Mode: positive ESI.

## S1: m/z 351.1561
[115.0391, 26]
[120.0809, 999]
[121.0843, 61]
[139.0391, 32]
[140.0707, 66] <C7H10NO2+>
[166.0865, 60] <C9H12NO2+>
[186.0763, 47] <C8H12NO4+>
[216.1023, 155] <C13H14NO2+>
[234.1129, 217] <C13H16NO3+>
[242.1178, 41] <C15H16NO2+>
[244.0972, 65] <C14H14NO3+>
[262.1078, 96] <C14H16NO4+ (loss of C3H7NO2)>
[270.1129, 79] <C16H16NO3+ (loss of CH7NO3)>
[288.1235, 61] <C16H18NO4+ (loss of CH5NO2)>
[304.1183, 29]
[316.1188, 32]
Interpretation: Likely formula C17H22N2O6 ([M+H]+, ion C17H23N2O6+). Estimated probability 0.90. Observed at 3.4 min.

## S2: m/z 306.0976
[113.0234, 231] <C5H5O3+>
[119.0731, 69]
[120.0809, 623]
[131.0492, 85] <C9H7O+>
[166.0864, 362] <C9H12NO2+>
[168.0293, 79] <C7H6NO4+>
[170.0965, 160] <C12H12N+>
[186.0915, 79] <C12H12NO+>
[196.0758, 471] <C13H10NO+>
[198.0914, 506] <C13H12NO+>
[214.0864, 999] <C13H12NO2+ (loss of C2H4O4)>
[215.0900, 68]
[216.1022, 72] <C13H14NO2+ (loss of C2H2O4)>
[232.0970, 286] <C13H14NO3+ (loss of C2H2O3)>
[242.0813, 426] <C14H12NO3+ (loss of CH2O2 + H2O)>
[260.0919, 792] <C14H14NO4+ (loss of CH2O2)>
[261.0955, 69]
[306.0974, 65] <precursor>
Interpretation: The ion is C15H16NO6+. Likely class: Carboxylic acids and derivatives. Estimated probability 1.00. Observed at 3.4 min.

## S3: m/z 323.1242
[113.0234, 63] <C5H5O3+>
[120.0809, 189]
[131.0493, 32]
[166.0865, 219] <C9H12NO2+>
[170.0967, 43] <C12H12N+>
[196.0759, 133] <C13H10NO+>
[198.0915, 251] <C13H12NO+>
[214.0865, 342] <C13H12NO2+>
[215.0900, 32]
[216.1022, 31]
[232.0972, 146] <C13H14NO3+ (loss of C2H5NO3)>
[242.0815, 415] <C14H12NO3+ (loss of CH7NO3)>
[243.0851, 44]
[260.0921, 999] <C14H14NO4+ (loss of CH5NO2)>
[261.0956, 114]
[262.1077, 29]
[306.0976, 518] <C15H16NO6+ (loss of NH3)>
[307.1010, 57]
Interpretation: Likely formula C15H15NO6 ([M+NH4]+, ion C15H19N2O6+). Estimated probability 0.98. Observed at 3.4 min.

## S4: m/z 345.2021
[114.0551, 233] <C5H8NO2+>
[116.0707, 325] <C5H10NO2+>
[118.0864, 98] <C5H12NO2+>
[132.1020, 84] <C6H14NO2+>
[144.0656, 111] <C6H10NO3+>
[158.0967, 540] <C11H12N+>
[159.1001, 116]
[168.1021, 583] <C9H14NO2+>
[170.0968, 76] <C12H12N+>
[182.1179, 701] <C10H16NO2+>
[186.1127, 227] <C9H16NO3+>
[200.1284, 225] <C10H18NO3+>
[214.1076, 704] <C10H16NO4+>
[228.1234, 999] <C11H18NO4+>
[254.1389, 336] <C13H20NO4+ (loss of C3H9NO2)>
[299.1757, 196]
[299.1966, 96] <C15H27N2O4+ (loss of CH2O2)>
[328.1760, 90] <C16H26NO6+ (loss of NH3)>
Interpretation: Likely formula C16H28N2O6 ([M+H]+, ion C16H29N2O6+). Estimated probability 0.98. Observed at 3.4 min.

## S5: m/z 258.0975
[113.0233, 94] <C5H5O3+>
[118.0863, 78] <C5H12NO2+>
[122.0964, 22]
[148.0757, 38]
[150.0914, 30]
[166.0863, 332] <C9H12NO2+ (loss of C2H4O4)>
[168.1019, 56] <C9H14NO2+ (loss of C2H2O4)>
[194.0812, 312] <C10H12NO3+ (loss of CH2O2 + H2O)>
[212.0918, 999] <C10H14NO4+ (loss of CH2O2)>
[213.0951, 54]
[258.0973, 54] <precursor>
Interpretation: The ion is C11H16NO6+. Likely class: Carboxylic acids and derivatives. Estimated probability 1.00. Observed at 3.5 min.

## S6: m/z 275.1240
[113.0233, 23]
[118.0862, 40] <C5H12NO2+>
[166.0864, 71] <C9H12NO2+>
[168.1020, 22]
[194.0812, 112] <C10H12NO3+ (loss of CH7NO3)>
[212.0918, 999] <C10H14NO4+ (loss of CH5NO2)>
[213.0952, 67]
[240.0867, 38]
[258.0974, 487] <C11H16NO6+ (loss of NH3)>
[259.1007, 40]
Interpretation: Likely formula C11H15NO6 ([M+NH4]+, ion C11H19N2O6+). Estimated probability 0.95. Observed at 3.5 min.
Chance of each structure for C11H15NO6 [M+NH4]+: CC(C)C(NC(=O)C(O)=CC=CC(=O)O)C(=O)O (in silico): 12%; not listed: 88%

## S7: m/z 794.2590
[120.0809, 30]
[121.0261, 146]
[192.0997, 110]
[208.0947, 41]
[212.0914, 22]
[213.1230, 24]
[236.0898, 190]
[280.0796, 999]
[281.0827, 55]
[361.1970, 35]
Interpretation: Unknown. Observed at 3.5 min.

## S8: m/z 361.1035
[120.0445, 65] <C7H6NO+>
[130.0653, 102] <C9H8N+>
[146.0603, 166] <C9H8NO+>
[157.0764, 39]
[158.0603, 101] <C10H8NO+>
[170.0451, 48] <C7H8NO4+>
[174.0552, 34]
[202.0739, 147] <C11H10N2O2+•>
[203.0819, 181] <C11H11N2O2+>
[227.0818, 45] <C13H11N2O2+>
[235.0871, 35]
[253.0975, 144] <C15H13N2O2+>
[271.1082, 32]
[297.0874, 119] <C16H13N2O4+ (loss of CH2O2 + H2O)>
[299.1033, 79] <C16H15N2O4+ (loss of CH2O3)>
[315.0979, 82] <C16H15N2O5+ (loss of CH2O2)>
[343.0930, 999] <C17H15N2O6+ (loss of H2O)>
[344.0964, 127]
Interpretation: Likely formula C17H16N2O7 ([M+H]+, ion C17H17N2O7+). Estimated probability 0.71. Observed at 3.5 min.

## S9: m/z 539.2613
[120.0809, 59]
[141.1023, 189] <C7H13N2O+>
[183.1243, 240] <C8H15N4O+>
[213.1236, 62] <C10H17N2O3+>
[215.1185, 78] <C13H15N2O+>
[243.1493, 58] <C15H19N2O+>
[270.1237, 86] <C15H16N3O2+>
[285.1712, 140] <C16H21N4O+>
[313.1672, 57] <C17H21N4O2+>
[339.1702, 92] <C20H23N2O3+>
[346.1874, 55] <C17H24N5O3+>
[348.2034, 254] <C17H26N5O3+>
[425.1896, 95]
[436.2233, 133] <C25H30N3O4+>
[478.2459, 125] <C26H32N5O4+ (loss of CH3NO2)>
[495.2720, 999] <C26H35N6O4+ (loss of CO2)>
[496.2752, 190]
[539.2673, 186] <precursor>
Interpretation: Likely formula C27H34N6O6 ([M+H]+, ion C27H35N6O6+). Estimated probability 0.94. Observed at 3.5 min.

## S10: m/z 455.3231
[126.0551, 21]
[183.1494, 587] <C10H19N2O+>
[184.1528, 44]
[211.1443, 999] <C11H19N2O2+>
[212.0920, 72] <C10H14NO4+>
[212.1478, 70]
[229.1550, 52] <C11H21N2O3+>
[245.1863, 170] <C12H25N2O3+>
[324.2286, 179] <C17H30N3O3+>
[325.1765, 20]
[325.2320, 22]
[342.2392, 549] <C17H32N3O4+>
[343.2426, 67]
[455.3232, 204] <precursor>
Interpretation: Likely formula C23H42N4O5 ([M+H]+, ion C23H43N4O5+). Estimated probability 1.00. Observed at 3.6 min.

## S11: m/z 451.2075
[116.0708, 109] <C5H10NO2+>
[120.0810, 395]
[162.0916, 147] <C10H12NO+>
[166.0866, 189] <C9H12NO2+>
[167.1546, 132] <C10H19N2+>
[171.0655, 119] <C8H11O4+>
[189.0760, 651] <C8H13O5+>
[212.0921, 132] <C10H14NO4+>
[222.1129, 135] <C12H16NO3+>
[240.1234, 298] <C12H18NO4+>
[268.1188, 140] <C13H18NO5+>
[270.1128, 192] <C16H16NO3+>
[286.1292, 380] <C13H20NO6+>
[288.1238, 169] <C16H18NO4+>
[359.1608, 999] <C19H23N2O5+ (loss of C3H8O3)>
[360.1644, 157]
[433.1977, 220] <C22H29N2O7+ (loss of H2O)>
[451.2049, 162] <precursor>
Interpretation: Likely formula C22H30N2O8 ([M+H]+, ion C22H31N2O8+). Likely class: Carboxylic acids and derivatives. Estimated probability 0.95. Observed at 3.6 min.

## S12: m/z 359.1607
[120.0810, 130]
[132.1021, 359] <C6H14NO2+>
[138.0915, 377] <C8H12NO+>
[144.0658, 402] <C6H10NO3+>
[166.0865, 255] <C9H12NO2+>
[182.1179, 270] <C10H16NO2+>
[184.0970, 218] <C9H14NO3+>
[194.0815, 67] <C10H12NO3+>
[212.0921, 316] <C10H14NO4+>
[212.1285, 276] <C11H18NO3+>
[224.1649, 122]
[228.1235, 196] <C11H18NO4+>
[257.1498, 132]
[258.1339, 102]
[270.1704, 77]
[275.1606, 131]
[296.1137, 55]
[359.1609, 999] <precursor>
Interpretation: The ion is C19H23N2O5+. Estimated probability 0.91. Observed at 3.6 min.

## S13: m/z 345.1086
[114.0551, 106] <C5H8NO2+>
[130.0653, 999] <C9H8N+>
[131.0686, 65]
[146.0602, 181] <C9H8NO+>
[168.1021, 247]
[182.1178, 330]
[188.0708, 694] <C11H10NO2+>
[189.0742, 57]
[212.0709, 79] <C13H10NO2+>
[214.1076, 316]
[215.0818, 61] <C12H11N2O2+>
[228.1023, 223] <C14H14NO2+>
[228.1233, 404]
[252.1233, 123]
[254.1390, 84]
[272.0920, 335] <C15H14NO4+ (loss of C2H3NO2)>
[299.1029, 115] <C16H15N2O4+ (loss of CH2O2)>
[328.0820, 101] <C17H14NO6+ (loss of NH3)>
Interpretation: Likely formula C17H16N2O6 ([M+H]+, ion C17H17N2O6+). Estimated probability 0.94. Observed at 3.6 min.

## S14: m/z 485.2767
[132.0809, 230] <C9H10N+>
[201.1388, 999] <C13H17N2+>
[202.1423, 86]
[229.1339, 582] <C14H17N2O+>
[230.1374, 49]
[241.1550, 218] <C12H21N2O3+>
[257.1288, 691] <C15H17N2O2+>
[258.1325, 65]
[388.2238, 59] <C21H30N3O4+ (loss of C5H7NO)>
Interpretation: Likely formula C26H36N4O5 ([M+H]+, ion C26H37N4O5+). Estimated probability 0.95. Observed at 3.6 min.

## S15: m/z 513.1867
[136.0758, 628] <C8H10NO+>
[229.1552, 147] <C11H21N2O3+>
[238.1228, 625] <C16H16NO+>
[290.1178, 244] <C19H16NO2+>
[301.1187, 288] <C16H17N2O4+>
[302.1027, 124] <C16H16NO5+>
[325.1553, 147] <C19H21N2O3+>
[336.1232, 149] <C20H18NO4+>
[353.1500, 909] <C20H21N2O4+>
[354.1536, 120]
[382.1979, 138]
[399.1556, 829] <C21H23N2O6+>
[400.1590, 134]
[403.1656, 999] <C24H23N2O4+>
[404.1689, 161]
[449.1711, 967] <C25H25N2O6+ (loss of CH2O2 + H2O)>
[450.1744, 209]
[495.1767, 154] <C26H27N2O8+ (loss of H2O)>
Interpretation: Likely formula C26H28N2O9 ([M+H]+, ion C26H29N2O9+). Likely class: Carboxylic acids and derivatives. Estimated probability 0.92. Observed at 3.6 min.

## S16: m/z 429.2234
[154.1592, 136] <C10H20N+>
[225.0873, 166] <C10H13N2O4+>
[251.1393, 263] <C13H19N2O3+>
[252.1236, 53] <C13H18NO4+>
[252.1598, 217] <C14H22NO3+>
[269.1503, 57] <C13H21N2O4+>
[269.1863, 999] <C14H25N2O3+>
[270.1338, 78] <C13H20NO5+>
[270.1899, 95]
[281.1500, 272] <C14H21N2O4+>
[282.1339, 94] <C14H20NO5+>
[299.1603, 128] <C14H23N2O5+>
[315.1919, 270] <C15H27N2O5+>
[319.2021, 229] <C18H27N2O3+>
[365.2077, 734] <C19H29N2O5+ (loss of CH2O2 + H2O)>
[366.2112, 119]
[383.2182, 209] <C19H31N2O6+ (loss of CH2O2)>
[411.2130, 143] <C20H31N2O7+ (loss of H2O)>
Interpretation: Likely formula C20H32N2O8 ([M+H]+, ion C20H33N2O8+). Estimated probability 0.98. Observed at 3.7 min.

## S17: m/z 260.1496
[114.0551, 405] <C5H8NO2+>
[115.0391, 156] <C5H7O3+>
[129.0548, 24]
[146.1177, 327] <C7H16NO2+>
[182.1178, 999] <C10H16NO2+ (loss of C2H6O3)>
[183.1212, 63]
[200.1283, 280] <C10H18NO3+ (loss of C2H4O2)>
[210.1128, 24]
[228.1234, 56] <C11H18NO4+ (loss of CH4O)>
[242.1389, 274] <C12H20NO4+ (loss of H2O)>
[243.1427, 20]
Interpretation: Likely formula C12H21NO5 ([M+H]+, ion C12H22NO5+). Likely class: Carboxylic acids and derivatives. Estimated probability 1.00. Observed at 3.7 min.
Chance of each structure for C12H21NO5 [M+H]+: CCC(C)C(NC(=O)CCCC(=O)O)C(=O)OC: 29%; COC(=O)C(CC(C)C)NC(=O)CCCC(=O)O: 11%; not listed: 60%

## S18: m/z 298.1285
[114.0551, 90] <C5H8NO2+>
[116.0707, 353] <C5H10NO2+>
[141.0184, 76] <C6H5O4+>
[155.0705, 60] <C8H11O3+>
[184.0606, 38]
[189.0912, 169] <C12H13O2+>
[206.1178, 80] <C12H16NO2+ (loss of C2H4O4)>
[208.1334, 193] <C12H18NO2+ (loss of C2H2O4)>
[224.1284, 47] <C12H18NO3+ (loss of C2H2O3)>
[226.0741, 42]
[234.1129, 80] <C13H16NO3+ (loss of CH2O2 + H2O)>
[236.1286, 45] <C13H18NO3+ (loss of CH2O3)>
[252.1234, 999] <C13H18NO4+ (loss of CH2O2)>
[253.1270, 95]
[254.1390, 249] <C13H20NO4+ (loss of CO2)>
[263.1281, 121]
[280.1183, 57] <C14H18NO5+ (loss of H2O)>
[298.1289, 449] <precursor>
Interpretation: The ion is C14H20NO6+. Estimated probability 1.00. Observed at 3.8 min.

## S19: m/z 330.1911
[103.0391, 168] <C4H7O3+>
[111.0806, 30]
[142.0864, 59] <C7H12NO2+>
[146.1177, 26]
[156.1021, 59] <C8H14NO2+>
[157.0862, 41] <C8H13O3+>
[174.1126, 62] <C8H16NO3+>
[188.0683, 26]
[210.1491, 999] <C12H20NO2+>
[211.1526, 87]
[217.1075, 38]
[231.1231, 95] <C11H19O5+ (loss of C5H9NO)>
[234.1492, 112] <C14H20NO2+ (loss of C2H8O4)>
[252.1235, 41] <C13H18NO4+ (loss of C3H10O2)>
[256.0972, 34]
[256.1549, 49] <C13H22NO4+ (loss of C3H6O2)>
[312.1809, 74] <C16H26NO5+ (loss of H2O)>
[330.1914, 636] <precursor>
Interpretation: The ion is C16H28NO6+. Estimated probability 0.99. Observed at 3.8 min.

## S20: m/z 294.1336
[103.0543, 23]
[115.0390, 119] <C5H7O3+>
[120.0808, 999]
[121.0648, 69] <C8H9O+>
[121.0841, 50]
[131.0492, 57] <C9H7O+>
[163.0755, 65] <C10H11O2+>
[180.1020, 376] <C10H14NO2+>
[181.1054, 22]
[216.1022, 912] <C13H14NO2+ (loss of C2H6O3)>
[217.1056, 75]
[230.1178, 39]
[234.1127, 94] <C13H16NO3+ (loss of C2H4O2)>
[244.0970, 227] <C14H14NO3+ (loss of CH6O2)>
[245.1004, 21]
[266.1025, 289] <C13H16NO5+ (loss of C2H4)>
[267.1060, 26]
[276.1233, 128] <C15H18NO4+ (loss of H2O)>
Interpretation: The ion is C15H20NO5+. Estimated probability 1.00. Observed at 3.8 min.

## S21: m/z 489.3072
[120.0809, 267]
[183.1494, 466] <C10H19N2O+>
[211.1443, 658] <C11H19N2O2+>
[217.1339, 842] <C13H17N2O+>
[218.1371, 74]
[245.1288, 999] <C14H17N2O2+>
[245.1863, 258] <C12H25N2O3+>
[246.1321, 115]
[325.1185, 47]
[342.2392, 541] <C17H32N3O4+>
[343.2425, 84]
[358.2130, 238] <C20H28N3O3+>
[376.2236, 63] <C20H30N3O4+>
[408.2605, 63]
[409.2648, 59]
[426.2716, 123]
[427.2749, 120]
[489.3078, 232] <precursor>
Interpretation: Likely formula C26H40N4O5 ([M+H]+, ion C26H41N4O5+). Estimated probability 0.98. Observed at 3.8 min.

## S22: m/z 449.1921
[120.0809, 289]
[156.1020, 64] <C8H14NO2+>
[178.0863, 85] <C10H12NO2+>
[231.1232, 85] <C11H19O5+>
[238.1077, 703] <C12H16NO4+>
[256.1182, 999] <C12H18NO5+>
[257.1214, 84]
[263.1396, 86] <C14H19N2O3+>
[270.1700, 72] <C14H24NO4+>
[284.1132, 890] <C13H18NO6+>
[285.1156, 76]
[286.1080, 151] <C16H16NO4+>
[304.1182, 144] <C16H18NO5+>
[332.1133, 130] <C17H18NO6+>
[357.1811, 83] <C20H25N2O4+ (loss of C2H4O4)>
[359.1602, 104] <C19H23N2O5+ (loss of C3H6O3)>
[385.1762, 97] <C21H25N2O5+ (loss of CH2O2 + H2O)>
[403.1872, 251] <C21H27N2O6+ (loss of CH2O2)>
Interpretation: Likely formula C22H28N2O8 ([M+H]+, ion C22H29N2O8+). Estimated probability 0.86. Observed at 3.8 min.

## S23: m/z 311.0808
[108.0444, 71] <C6H6NO+>
[155.0690, 14]
[156.0115, 350] <C6H6NO2S+ from *S(=O)(=O)c1ccc(N)cc1>
[156.0769, 321] <C6H10N3O2+ from *Nc1cc(OC)nc(OC)n1>
[157.0151, 13]
[157.0802, 11]
[218.0232, 87] <C6H8N3O4S+ from *S(=O)(=O)Nc1cc(OC)nc(OC)n1>
[230.0801, 8]
[236.0336, 7]
[245.1035, 150] <C12H13N4O2+ (loss of H2O2S)>
[246.1069, 12]
[311.0811, 999] <precursor>
Interpretation: [M+H]+, C12H14N4O4S, COc1cc(NS(=O)(=O)c2ccc(N)cc2)nc(OC)n1, Sulfadimethoxine [level 2]. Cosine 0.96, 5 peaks. Observed at 3.8 min.

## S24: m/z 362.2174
[103.0391, 174] <C4H7O3+>
[156.1021, 254] <C8H14NO2+>
[157.0862, 74] <C8H13O3+>
[188.1283, 82] <C9H18NO3+>
[206.1389, 46] <C9H20NO4+>
[224.1648, 999] <C13H22NO2+>
[225.1682, 80]
[231.1230, 561] <C11H19O5+>
[232.1263, 43]
[242.1753, 212] <C13H24NO3+>
[259.1180, 56] <C12H19O6+>
[270.1702, 45] <C14H24NO4+ (loss of C3H8O3)>
[280.1184, 36]
[298.1290, 36]
[298.2017, 83] <C16H28NO4+ (loss of CH2O2 + H2O)>
[326.1965, 80] <C17H28NO5+ (loss of 2 H2O)>
[344.2072, 702] <C17H30NO6+ (loss of H2O)>
[345.2106, 85]
Interpretation: Likely formula C17H31NO7 ([M+H]+, ion C17H32NO7+). Estimated probability 1.00. Observed at 3.8 min.

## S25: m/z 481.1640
[104.0530, 60] <C4H10NS+>
[120.0809, 138]
[190.0864, 45] <C11H12NO2+>
[206.1000, 250] <C12H16NS+>
[221.0926, 236] <C11H13N2O3+>
[293.1323, 50] <C15H21N2O2S+>
[316.0858, 91] <C13H18NO6S+>
[321.1272, 999] <C16H21N2O3S+>
[322.1302, 113]
[323.1395, 777] <C19H19N2O3+>
[324.1425, 84]
[341.1494, 100] <C19H21N2O4+>
[367.1327, 284] <C17H23N2O5S+>
[368.1347, 49]
[387.1555, 136] <C20H23N2O6+ (loss of C2H6O2S)>
[417.1483, 636] <C21H25N2O5S+ (loss of CH2O2 + H2O)>
[418.1510, 88]
[435.1576, 98] <C21H27N2O6S+ (loss of CH2O2)>
Interpretation: Likely formula C22H28N2O8S ([M+H]+, ion C22H29N2O8S+). Estimated probability 0.94. Observed at 3.8 min.

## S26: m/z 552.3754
[183.1494, 171] <C10H19N2O+>
[211.1443, 413] <C11H19N2O2+>
[212.1478, 26]
[229.1550, 999] <C11H21N2O3+>
[230.1586, 62]
[324.2285, 126] <C17H30N3O3+>
[342.2392, 71] <C17H32N3O4+>
[439.2059, 83]
[439.2919, 31]
[552.3759, 76] <precursor>
Interpretation: Likely formula C28H49N5O6 ([M+H]+, ion C28H50N5O6+). Estimated probability 0.97. Observed at 3.8 min.
Chance of each structure for C28H49N5O6 [M+H]+: CC(C)CC(N)C(=O)N1CCCC1C(=O)NC(CC(C)C)C(=O)N1CCCC1C(=O)NC(CC(C)C)C(=O)O: 33%; CCC(C)C(N)C(=O)N1CCCC1C(=O)NC(C(=O)N1CCCC1C(=O)NC(C(=O)O)C(C)CC)C(C)CC (in silico): 10%; not listed: 57%

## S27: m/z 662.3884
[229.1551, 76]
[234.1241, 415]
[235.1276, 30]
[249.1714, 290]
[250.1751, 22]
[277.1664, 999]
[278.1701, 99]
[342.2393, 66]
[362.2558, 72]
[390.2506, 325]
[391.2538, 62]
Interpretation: Unknown. Observed at 3.9 min.

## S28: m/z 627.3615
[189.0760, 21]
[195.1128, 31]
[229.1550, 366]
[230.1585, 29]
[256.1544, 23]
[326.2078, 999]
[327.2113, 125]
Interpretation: No confident match or formula. Observed at 3.9 min.

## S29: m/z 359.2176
[114.0551, 225] <C5H8NO2+>
[116.0708, 114] <C5H10NO2+>
[120.0808, 33]
[130.0653, 108] <C9H8N+>
[132.1020, 101] <C6H14NO2+>
[182.1178, 784] <C10H16NO2+>
[183.1210, 39]
[188.0710, 32]
[200.1283, 290] <C10H18NO3+>
[224.1648, 41] <C13H22NO2+>
[228.1234, 999] <C11H18NO4+>
[229.1267, 80]
[242.1751, 43] <C13H24NO3+>
[252.1021, 57]
[268.0973, 35]
[270.1128, 36]
[296.1140, 40]
[314.1027, 51]
Interpretation: Likely formula C17H30N2O6 ([M+H]+, ion C17H31N2O6+). Estimated probability 0.95. Observed at 3.9 min.

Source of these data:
Species: Bradyrhizobium sp. CF659
Mass spectrometer: Q Exactive
Preparation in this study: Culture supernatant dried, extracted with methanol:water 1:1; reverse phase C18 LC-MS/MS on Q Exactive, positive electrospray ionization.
Extract: methanol-water (1:1)
Medium: R2A
Method: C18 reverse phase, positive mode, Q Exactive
Strain: Bradyrhizobium sp. CF659
Material: culture supernatant
Study: Populus trees 153 microbial isolates
Accession: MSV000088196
